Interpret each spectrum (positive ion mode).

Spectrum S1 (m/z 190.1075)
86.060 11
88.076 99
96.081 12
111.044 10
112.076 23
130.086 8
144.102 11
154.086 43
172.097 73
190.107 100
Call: Composition C8H16NO4+; not identified further. Confidence 0.99. Elutes at 32 s.
Fragment ions: 86.060: C4H8NO+ | 88.076: C4H10NO+ | 96.081: C6H10N+ (loss of C2H6O4) | 111.044: C6H7O2+ (loss of C2H9NO2) | 112.076: C6H10NO+ (loss of C2H6O3) | 130.086: C6H12NO2+ (loss of C2H4O2) | 144.102: C7H14NO2+ (loss of CH2O2) | 154.086: C8H12NO2+ (loss of 2 H2O) | 172.097: C8H14NO3+ (loss of H2O) | 190.107: C8H16NO4+ (precursor)

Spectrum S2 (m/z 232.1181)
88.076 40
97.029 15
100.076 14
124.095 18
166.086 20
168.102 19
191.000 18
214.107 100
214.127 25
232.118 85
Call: Composition C10H18NO5+; not identified further. Confidence 1.00. Elutes at 33 s.
Fragment ions: 88.076: C4H10NO+ | 97.029: C5H5O2+ | 100.076: C5H10NO+ | 166.086: C9H12NO2+ (loss of CH6O3) | 168.102: C9H14NO2+ (loss of CH2O2 + H2O) | 214.107: C10H16NO4+ (loss of H2O) | 232.118: C10H18NO5+ (precursor)

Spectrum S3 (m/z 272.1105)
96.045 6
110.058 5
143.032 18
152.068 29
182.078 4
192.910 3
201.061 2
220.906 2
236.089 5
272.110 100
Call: C10H19NNaO6+; most likely C10H19NO6 as [M+Na]+. No structure assigned. Confidence 0.96. Elutes at 33 s.
Structure candidates for C10H19NO6 [M+Na]+, most likely first: CC(=O)C(C)NC(C=O)C(O)C(O)C(O)CO (in silico), p=12% | CC(C)C(=O)NC(C=O)C(O)C(O)C(O)CO, p=8% | CCCC(=O)NC(C=O)C(O)C(O)C(O)CO, p=4% | none of these, p=76%
Fragment ions: 96.045: C5H6NO+ | 110.058: C4H9NNaO+ | 143.032: C4H8NaO4+ | 152.068: C6H11NNaO2+ | 182.078: C7H13NNaO3+ (loss of C3H6O3) | 272.110: C10H19NNaO6+ (precursor)

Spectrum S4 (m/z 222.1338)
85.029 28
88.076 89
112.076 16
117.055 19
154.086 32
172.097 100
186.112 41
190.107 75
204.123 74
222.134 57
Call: C9H20NO5+; most likely C9H19NO5 as [M+H]+. No structure assigned. Confidence 0.99. Elutes at 33 s.
Structure candidates for C9H19NO5 [M+H]+, most likely first: 2-(hydroxymethyl)-1-(2-methoxyethyl)piperidine-3,4,5-triol, COCCN1CC(O)C(O)C(O)C1CO, p=7% | COCCNCC1OC(CO)C(O)C1O (in silico), p=5% | none of these, p=88%
Fragment ions: 85.029: C4H5O2+ | 88.076: C4H10NO+ | 112.076: C6H10NO+ | 117.055: C5H9O3+ | 154.086: C8H12NO2+ (loss of CH8O3) | 172.097: C8H14NO3+ (loss of CH6O2) | 186.112: C9H16NO3+ (loss of 2 H2O) | 190.107: C8H16NO4+ (loss of CH4O) | 204.123: C9H18NO4+ (loss of H2O) | 222.134: C9H20NO5+ (precursor)

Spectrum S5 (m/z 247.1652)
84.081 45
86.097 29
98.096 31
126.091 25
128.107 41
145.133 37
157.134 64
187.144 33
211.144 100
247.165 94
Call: Composition C11H23N2O4+; not identified further. Confidence 1.00. Elutes at 34 s.
Fragment ions: 84.081: C5H10N+ | 86.097: C5H12N+ | 98.096: C6H12N+ | 126.091: C7H12NO+ | 128.107: C7H14NO+ | 145.133: C7H17N2O+ | 157.134: C8H17N2O+ (loss of C3H6O3) | 187.144: C9H19N2O2+ (loss of C2H4O2) | 211.144: C11H19N2O2+ (loss of 2 H2O) | 247.165: C11H23N2O4+ (precursor)

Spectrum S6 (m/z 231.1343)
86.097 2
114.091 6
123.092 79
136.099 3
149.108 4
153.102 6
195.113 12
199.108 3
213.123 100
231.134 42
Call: C10H19N2O4+; most likely C10H18N2O4 as [M+H]+. No structure assigned. Confidence 0.85. Elutes at 34 s.
Fragment ions: 114.091: C6H12NO+ | 123.092: C7H11N2+ | 153.102: C8H13N2O+ (loss of C2H6O3) | 195.113: C10H15N2O2+ (loss of 2 H2O) | 213.123: C10H17N2O3+ (loss of H2O) | 231.134: C10H19N2O4+ (precursor)

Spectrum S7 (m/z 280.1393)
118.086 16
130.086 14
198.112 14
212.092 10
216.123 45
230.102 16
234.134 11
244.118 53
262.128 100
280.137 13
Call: C11H22NO7+; most likely C11H21NO7 as [M+H]+. No structure assigned. Confidence 0.97. Elutes at 35 s.
Structure candidates for C11H21NO7 [M+H]+, most likely first: N-(1-Deoxy-1-fructosyl)valine, CC(C)C(NCC1(O)OC(CO)C(O)C1O)C(=O)O, p=9% | N-(1-deoxy-fructopyranos-1-yl)-valine betaine, CC(C)C(NCC1(O)OCC(O)C(O)C1O)C(=O)O, p=7% | CC(C)C(NCC(=O)C(O)C(O)C(O)CO)C(=O)O, p=5% | CC(C)C(NC(C=O)C(O)C(O)C(O)CO)C(=O)O, p=4% | none of these, p=75%
Fragment ions: 118.086: C5H12NO2+ | 130.086: C6H12NO2+ | 198.112: C10H16NO3+ (loss of CH6O4) | 212.092: C10H14NO4+ (loss of CH8O3) | 216.123: C10H18NO4+ (loss of CH2O2 + H2O) | 230.102: C10H16NO5+ (loss of CH6O2) | 234.134: C10H20NO5+ (loss of CH2O2) | 244.118: C11H18NO5+ (loss of 2 H2O) | 262.128: C11H20NO6+ (loss of H2O) | 280.137: C11H22NO7+ (precursor)

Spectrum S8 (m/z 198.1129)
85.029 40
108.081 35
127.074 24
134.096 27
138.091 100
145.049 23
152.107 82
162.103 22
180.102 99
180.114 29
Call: Precursor ion composition C10H16NO3+; no structure assigned. Elutes at 36 s.
Fragment ions: 85.029: C4H5O2+ | 108.081: C7H10N+ (loss of C3H6O3) | 134.096: C9H12N+ (loss of CH2O2 + H2O) | 138.091: C8H12NO+ (loss of C2H4O2) | 152.107: C9H14NO+ (loss of CH2O2) | 180.102: C10H14NO2+ (loss of H2O)

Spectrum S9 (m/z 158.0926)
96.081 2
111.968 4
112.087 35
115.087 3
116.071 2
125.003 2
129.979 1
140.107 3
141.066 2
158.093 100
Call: C6H12N3O2+; most likely C6H11N3O2 as [M+H]+. No structure assigned. Confidence 0.83. Elutes at 36 s.
Fragment ions: 112.087: C5H10N3+ (loss of CH2O2) | 115.087: C5H11N2O+ (loss of HNCO) | 116.071: C5H10NO2+ (loss of CH2N2) | 141.066: C6H9N2O2+ (loss of NH3) | 158.093: C6H12N3O2+ (precursor)

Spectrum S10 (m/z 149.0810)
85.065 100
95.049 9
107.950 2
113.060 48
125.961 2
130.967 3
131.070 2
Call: Composition C6H13O4+; not identified further. Confidence 1.00. Elutes at 39 s.
Fragment ions: 85.065: C5H9O+ (loss of CH2O2 + H2O) | 95.049: C6H7O+ (loss of 3 H2O) | 113.060: C6H9O2+ (loss of 2 H2O)

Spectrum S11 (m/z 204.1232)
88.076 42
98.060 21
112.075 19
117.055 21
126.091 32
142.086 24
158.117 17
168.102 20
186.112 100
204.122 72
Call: Composition C9H18NO4+; not identified further. Confidence 0.99. Elutes at 39 s.
Fragment ions: 88.076: C4H10NO+ | 98.060: C5H8NO+ | 112.075: C6H10NO+ (loss of C3H8O3) | 117.055: C5H9O3+ (loss of C4H9NO) | 126.091: C7H12NO+ (loss of C2H6O3) | 142.086: C7H12NO2+ (loss of C2H6O2) | 158.117: C8H16NO2+ (loss of CH2O2) | 168.102: C9H14NO2+ (loss of 2 H2O) | 186.112: C9H16NO3+ (loss of H2O) | 204.122: C9H18NO4+ (precursor)

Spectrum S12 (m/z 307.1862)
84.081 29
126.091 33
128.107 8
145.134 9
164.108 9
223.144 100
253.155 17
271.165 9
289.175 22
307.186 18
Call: C13H27N2O6+; most likely C13H26N2O6 as [M+H]+. No structure assigned. Confidence 1.00. Elutes at 40 s.
Structure candidates for C13H26N2O6 [M+H]+, most likely first: CC(=O)NCCCCCNCC(=O)C(O)C(O)C(O)CO (in silico), p=18% | CC(=O)NCCCCCNCC1(O)OC(CO)C(O)C1O (in silico), p=3% | none of these, p=79%
Fragment ions: 84.081: C5H10N+ | 126.091: C7H12NO+ | 128.107: C7H14NO+ | 145.134: C7H17N2O+ | 164.108: C10H14NO+ | 223.144: C12H19N2O2+ (loss of CH8O4) | 253.155: C13H21N2O3+ (loss of 3 H2O) | 271.165: C13H23N2O4+ (loss of 2 H2O) | 289.175: C13H25N2O5+ (loss of H2O) | 307.186: C13H27N2O6+ (precursor)

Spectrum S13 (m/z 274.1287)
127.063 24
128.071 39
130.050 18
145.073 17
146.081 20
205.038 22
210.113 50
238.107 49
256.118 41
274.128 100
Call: C12H20NO6+; most likely C12H19NO6 as [M+H]+. No structure assigned. Confidence 0.86. Elutes at 40 s.
Fragment ions: 128.071: C6H10NO2+ | 130.050: C5H8NO3+ | 146.081: C6H12NO3+ | 210.113: C11H16NO3+ (loss of CH2O2 + H2O) | 238.107: C12H16NO4+ (loss of 2 H2O) | 256.118: C12H18NO5+ (loss of H2O) | 274.128: C12H20NO6+ (precursor)

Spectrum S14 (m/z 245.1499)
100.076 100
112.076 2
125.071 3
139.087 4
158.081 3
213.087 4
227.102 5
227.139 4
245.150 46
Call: C11H21N2O4+; most likely C11H20N2O4 as [M+H]+. No structure assigned. Confidence 0.71. Elutes at 41 s.
Fragment ions: 100.076: C5H10NO+ | 139.087: C7H11N2O+ | 245.150: C11H21N2O4+ (precursor)

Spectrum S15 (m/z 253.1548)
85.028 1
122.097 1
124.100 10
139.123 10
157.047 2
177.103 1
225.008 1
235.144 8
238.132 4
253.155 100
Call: Tentative composition C13H21N2O3+. Confidence 0.73. Elutes at 41 s.
Fragment ions: 85.028: C4H5O2+ | 122.097: C8H12N+ | 139.123: C8H15N2+ | 177.103: C10H13N2O+ (loss of C3H8O2) | 235.144: C13H19N2O2+ (loss of H2O) | 238.132: C12H18N2O3+• | 253.155: C13H21N2O3+ (precursor)

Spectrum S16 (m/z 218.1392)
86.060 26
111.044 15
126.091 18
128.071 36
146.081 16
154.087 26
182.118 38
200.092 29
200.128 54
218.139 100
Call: Composition C10H20NO4+; not identified further. Confidence 0.99. Elutes at 42 s.
Fragment ions: 86.060: C4H8NO+ | 111.044: C6H7O2+ | 126.091: C7H12NO+ (loss of C3H8O3) | 128.071: C6H10NO2+ (loss of C4H10O2) | 146.081: C6H12NO3+ (loss of C4H8O) | 154.087: C8H12NO2+ (loss of C2H8O2) | 182.118: C10H16NO2+ (loss of 2 H2O) | 200.128: C10H18NO3+ (loss of H2O) | 218.139: C10H20NO4+ (precursor)

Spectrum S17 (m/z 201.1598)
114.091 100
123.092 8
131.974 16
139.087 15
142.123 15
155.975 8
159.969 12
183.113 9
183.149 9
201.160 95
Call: C10H21N2O2+; most likely C10H20N2O2 as [M+H]+. No structure assigned. Confidence 0.93. Elutes at 43 s.
Fragment ions: 114.091: C6H12NO+ (loss of C4H9NO) | 123.092: C7H11N2+ (loss of C3H10O2) | 139.087: C7H11N2O+ (loss of C3H10O) | 142.123: C8H16NO+ (loss of C2H5NO) | 183.149: C10H19N2O+ (loss of H2O) | 201.160: C10H21N2O2+ (precursor)

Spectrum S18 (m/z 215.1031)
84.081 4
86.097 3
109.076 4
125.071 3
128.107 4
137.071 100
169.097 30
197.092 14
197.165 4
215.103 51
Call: C9H15N2O4+; most likely C9H14N2O4 as [M+H]+. No structure assigned. Confidence 0.86. Elutes at 44 s.
Fragment ions: 128.107: C7H14NO+ (loss of C2HNO3) | 137.071: C7H9N2O+ (loss of C2H6O3) | 169.097: C8H13N2O2+ (loss of CH2O2) | 197.092: C9H13N2O3+ (loss of H2O) | 215.103: C9H15N2O4+ (precursor)

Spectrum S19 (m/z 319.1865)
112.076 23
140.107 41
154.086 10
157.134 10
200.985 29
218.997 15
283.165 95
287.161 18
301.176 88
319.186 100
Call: C14H27N2O6+; most likely C14H26N2O6 as [M+H]+. No structure assigned. Confidence 0.72. Elutes at 44 s.
Fragment ions: 112.076: C6H10NO+ | 140.107: C8H14NO+ | 154.086: C8H12NO2+ | 157.134: C8H17N2O+ | 283.165: C14H23N2O4+ (loss of 2 H2O) | 287.161: C13H23N2O5+ (loss of CH4O) | 301.176: C14H25N2O5+ (loss of H2O) | 319.186: C14H27N2O6+ (precursor)

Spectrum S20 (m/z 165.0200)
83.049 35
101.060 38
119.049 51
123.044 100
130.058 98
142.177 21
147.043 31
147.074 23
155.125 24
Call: No confident match or formula. Elutes at 48 s.

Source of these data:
Sample origin: Serratia plymuthica
Instrument: Q-Exactive
Preparation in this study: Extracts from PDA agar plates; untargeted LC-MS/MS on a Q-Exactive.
Treatment: monoculture
Medium: PDA agar
Dataset: Fusarium - Serratia Interaction
Tags: Fusarium, Serratia, Microbial Interaction, Non-targted Metabolomics
